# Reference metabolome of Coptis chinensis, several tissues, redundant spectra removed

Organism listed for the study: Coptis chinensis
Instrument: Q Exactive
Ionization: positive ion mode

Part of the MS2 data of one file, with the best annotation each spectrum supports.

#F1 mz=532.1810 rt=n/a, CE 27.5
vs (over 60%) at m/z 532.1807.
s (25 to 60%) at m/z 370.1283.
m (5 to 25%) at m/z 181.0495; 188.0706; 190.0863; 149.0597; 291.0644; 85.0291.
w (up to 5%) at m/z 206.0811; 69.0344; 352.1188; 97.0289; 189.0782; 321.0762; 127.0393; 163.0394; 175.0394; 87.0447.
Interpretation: Likely formula C26H29NO11 ([M+H]+, ion C26H30NO11+). (p = 0.99).
Peaks:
69.0344 C4H5O+
85.0291 C4H5O2+
87.0447 C4H7O2+
97.0289 C5H5O2+
127.0393 C6H7O3+
149.0597 C9H9O2+
163.0394 C9H7O3+
175.0394 C10H7O3+
181.0495 C9H9O4+
188.0706 C11H10NO2+
190.0863 C11H12NO2+
206.0811 C11H12NO3+
291.0644 C18H11O4+
321.0762 C19H13O5+
352.1188 C20H18NO5+
370.1283 C20H20NO6+
532.1807 C26H30NO11+ precursor

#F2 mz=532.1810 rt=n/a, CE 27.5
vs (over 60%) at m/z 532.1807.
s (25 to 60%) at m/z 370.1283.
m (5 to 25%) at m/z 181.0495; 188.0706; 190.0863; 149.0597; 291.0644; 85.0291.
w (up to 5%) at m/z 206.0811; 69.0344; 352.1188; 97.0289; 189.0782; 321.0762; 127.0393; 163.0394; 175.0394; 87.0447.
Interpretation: Likely formula C26H29NO11 ([M+H]+, ion C26H30NO11+). (p = 0.99).
Peaks:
69.0344 C4H5O+
85.0291 C4H5O2+
87.0447 C4H7O2+
97.0289 C5H5O2+
127.0393 C6H7O3+
149.0597 C9H9O2+
163.0394 C9H7O3+
175.0394 C10H7O3+
181.0495 C9H9O4+
188.0706 C11H10NO2+
190.0863 C11H12NO2+
206.0811 C11H12NO3+
291.0644 C18H11O4+
321.0762 C19H13O5+
352.1188 C20H18NO5+
370.1283 C20H20NO6+
532.1807 C26H30NO11+ precursor

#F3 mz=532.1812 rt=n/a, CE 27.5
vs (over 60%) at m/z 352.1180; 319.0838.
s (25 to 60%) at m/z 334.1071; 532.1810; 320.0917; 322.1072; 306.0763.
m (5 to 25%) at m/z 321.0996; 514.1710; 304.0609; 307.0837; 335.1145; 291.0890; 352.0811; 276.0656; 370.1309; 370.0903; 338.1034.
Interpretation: Ion formula C26H30NO11+; adduct and structure open. (p = 0.99).
Peaks:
276.0656 C17H10NO3+
291.0890 C18H13NO3+•
306.0763 C18H12NO4+
307.0837 C18H13NO4+•
319.0838 C19H13NO4+•
320.0917 C19H14NO4+
321.0996 C19H15NO4+•
322.1072 C19H16NO4+
334.1071 C20H16NO4+
335.1145 C20H17NO4+•
338.1034 C19H16NO5+
352.0811 C19H14NO6+
352.1180 C20H18NO5+
514.1710 C26H28NO10+
532.1810 C26H30NO11+ precursor
